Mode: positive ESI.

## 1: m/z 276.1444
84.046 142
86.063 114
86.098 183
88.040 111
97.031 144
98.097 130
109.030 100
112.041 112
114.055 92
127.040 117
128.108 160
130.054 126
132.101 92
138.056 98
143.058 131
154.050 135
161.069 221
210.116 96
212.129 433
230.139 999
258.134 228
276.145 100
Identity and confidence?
The ion is C12H22NO6+. Class: Carboxylic acids and derivatives. (p = 1.00). It comes off at 27 s.
Possible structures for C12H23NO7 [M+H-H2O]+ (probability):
18% CC(C)CC(NCC(=O)C(O)C(O)C(O)CO)C(=O)O
16% CC(C)CC(NC(C=O)C(O)C(O)C(O)CO)C(=O)O
66% something else

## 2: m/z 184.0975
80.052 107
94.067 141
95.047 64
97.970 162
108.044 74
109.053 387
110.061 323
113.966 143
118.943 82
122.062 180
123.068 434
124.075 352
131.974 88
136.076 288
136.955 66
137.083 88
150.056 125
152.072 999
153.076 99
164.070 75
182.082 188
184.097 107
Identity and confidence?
Ion C9H14NO3+, likely [M+H]+ of C9H13NO3; structure open. (p = 0.90). It comes off at 30 s.
Possible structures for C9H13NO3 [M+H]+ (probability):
7% Ginkgotoxin, COCc1c(CO)cnc(C)c1O
4% 3-acetyl-5-methoxy-4,5-dimethyl-1H-pyrrol-2-one, COC1(C)NC(=O)C(C(C)=O)=C1C
89% something else

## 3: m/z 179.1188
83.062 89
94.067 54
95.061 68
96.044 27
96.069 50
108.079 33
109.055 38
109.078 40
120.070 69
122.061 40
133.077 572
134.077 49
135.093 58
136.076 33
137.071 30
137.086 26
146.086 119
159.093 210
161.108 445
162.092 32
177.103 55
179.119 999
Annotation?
The ion is C10H15N2O+. (p = 0.99). It comes off at 33 s.

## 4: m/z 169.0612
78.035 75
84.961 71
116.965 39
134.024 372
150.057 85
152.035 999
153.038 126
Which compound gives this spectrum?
The ion is C7H9N2O3+. (p = 1.00). It comes off at 105 s.
Possible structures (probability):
8% NNc1c(O)cccc1C(=O)O as [M+H]+ (in silico)
8% 5-hydrazinyl-2-hydroxybenzoic acid, NNc1ccc(O)c(C(=O)O)c1 as [M+H]+
7% 3-hydrazinyl-2-hydroxybenzoic acid, NNc1cccc(C(=O)O)c1O as [M+H]+
6% 3-hydrazinyl-4-hydroxybenzoic acid, NNc1cc(C(=O)O)ccc1O as [M+H]+
6% 2-Nitrosobenzoic acid, O=Nc1ccccc1C(=O)O as [M+NH4]+
65% something else

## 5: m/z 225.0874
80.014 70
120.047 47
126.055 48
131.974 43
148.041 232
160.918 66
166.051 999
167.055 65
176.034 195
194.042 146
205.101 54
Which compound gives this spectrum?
The ion is C10H13N2O4+. (p = 0.95). It comes off at 144 s.

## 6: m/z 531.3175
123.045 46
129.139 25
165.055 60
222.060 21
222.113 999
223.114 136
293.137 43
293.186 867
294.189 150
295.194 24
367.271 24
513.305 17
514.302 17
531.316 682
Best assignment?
C28H42N4O6, seen as [M+H]+. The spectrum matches Kukoamine B, C(=O)(CCc1ccc(O)c(O)c1)N(CCCN)CCCCNCCCNC(=O)CCc1ccc(O)c(O)c1 (MSI level 2). Compound class: Benzenoids > Phenols. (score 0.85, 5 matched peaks). It comes off at 146 s.

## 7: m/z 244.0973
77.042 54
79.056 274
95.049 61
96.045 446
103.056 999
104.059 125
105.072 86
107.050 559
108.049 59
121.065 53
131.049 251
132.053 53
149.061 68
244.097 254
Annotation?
The ion is C14H14NO3+. (p = 0.94). It comes off at 163 s.
Possible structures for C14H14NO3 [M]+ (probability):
30% 2-(3-hydroxypyridin-1-ium-1-yl)-3-phenylpropanoate, O=C(O)C(Cc1ccccc1)[n+]1cccc(O)c1
70% something else

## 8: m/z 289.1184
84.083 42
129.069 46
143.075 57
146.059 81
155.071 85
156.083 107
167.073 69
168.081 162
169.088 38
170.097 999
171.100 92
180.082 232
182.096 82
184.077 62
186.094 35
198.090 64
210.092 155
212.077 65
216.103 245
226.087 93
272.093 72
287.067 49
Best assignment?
Ion C15H17N2O4+, likely [M+H]+ of C15H16N2O4; structure open. (p = 0.98). It comes off at 165 s.
Possible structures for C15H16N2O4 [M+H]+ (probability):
49% O=C(O)CCC1NC(C(=O)O)Cc2c1[nH]c1ccccc21
9% O=C(O)CCC1(C(=O)O)NCCc2c1[nH]c1ccccc21
42% something else

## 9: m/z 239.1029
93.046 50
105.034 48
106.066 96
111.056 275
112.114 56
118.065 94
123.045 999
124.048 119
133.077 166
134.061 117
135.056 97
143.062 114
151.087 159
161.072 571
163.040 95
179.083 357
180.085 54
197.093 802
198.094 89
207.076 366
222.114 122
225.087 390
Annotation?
Ion C11H15N2O4+, likely [M+H]+ of C11H14N2O4; structure open. (p = 0.95). It comes off at 168 s.
Possible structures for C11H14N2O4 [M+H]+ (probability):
27% 4-[(2-methoxycarbonyl-4-pyridinyl)amino]butanoic acid, COC(=O)c1cc(NCCCC(=O)O)ccn1
73% something else

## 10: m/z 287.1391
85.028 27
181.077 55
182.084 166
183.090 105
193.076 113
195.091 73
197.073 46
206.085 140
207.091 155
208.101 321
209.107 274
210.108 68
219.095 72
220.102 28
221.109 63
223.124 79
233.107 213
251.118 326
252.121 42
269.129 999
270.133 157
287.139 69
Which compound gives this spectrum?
Ion C16H19N2O3+, likely [M+H]+ of C16H18N2O3; structure open. Class: Harmala alkaloids. (p = 1.00). It comes off at 171 s.
Possible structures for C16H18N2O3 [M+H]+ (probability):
7% 5-(9H-pyrido[3,4-b]indol-1-yl)pentane-1,2,5-triol, OCC(O)CCC(O)c1nccc2c1[nH]c1ccccc12 (in silico)
5% CC(C(O)CO)C(O)c1nccc2c1[nH]c1ccccc12 (in silico)
3% OCC(O)C(O)CCc1nccc2c1[nH]c1ccccc12 (in silico)
85% something else

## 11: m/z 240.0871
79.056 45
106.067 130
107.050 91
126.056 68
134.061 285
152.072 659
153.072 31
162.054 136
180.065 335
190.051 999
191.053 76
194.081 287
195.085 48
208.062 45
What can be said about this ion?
Ion C11H14NO5+, likely [M+H]+ of C11H13NO5; structure open. (p = 0.98). It comes off at 173 s.
Possible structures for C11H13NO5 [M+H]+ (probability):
29% monocillinol B, C=C1OC2C=C(C(=O)OC)CC(O)C2NC1=O
71% something else

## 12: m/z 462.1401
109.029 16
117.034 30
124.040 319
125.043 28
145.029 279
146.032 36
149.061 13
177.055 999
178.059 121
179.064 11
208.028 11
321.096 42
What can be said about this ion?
Ion C22H24NO10+, likely [M+H]+ of C22H23NO10; structure open. Class: Cinnamic acids and derivatives. (p = 0.95). It comes off at 176 s.
Possible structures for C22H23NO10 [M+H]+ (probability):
10% COc1cc(C=CC(=O)OCC2OC(OC(=O)c3cccnc3)C(O)C(O)C2O)ccc1O (in silico)
6% COc1cc(C=CC(=O)OCC2OC([n+]3cccc(C(=O)[O-])c3)C(O)C(O)C2O)ccc1O (in silico)
84% something else

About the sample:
Source given for the study: food metagenome
Mass spectrometer: maXis
Study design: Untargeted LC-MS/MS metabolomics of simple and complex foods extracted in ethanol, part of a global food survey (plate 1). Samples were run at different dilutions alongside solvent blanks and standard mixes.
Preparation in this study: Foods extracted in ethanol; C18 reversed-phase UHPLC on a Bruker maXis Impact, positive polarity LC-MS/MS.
Sample metadata: dose: 1x dilution; extract: ethanol; method: C18 RP-UHPLC, positive mode, maXis Impact; material: food
Data set: FOOD Project - Plate 1
MassIVE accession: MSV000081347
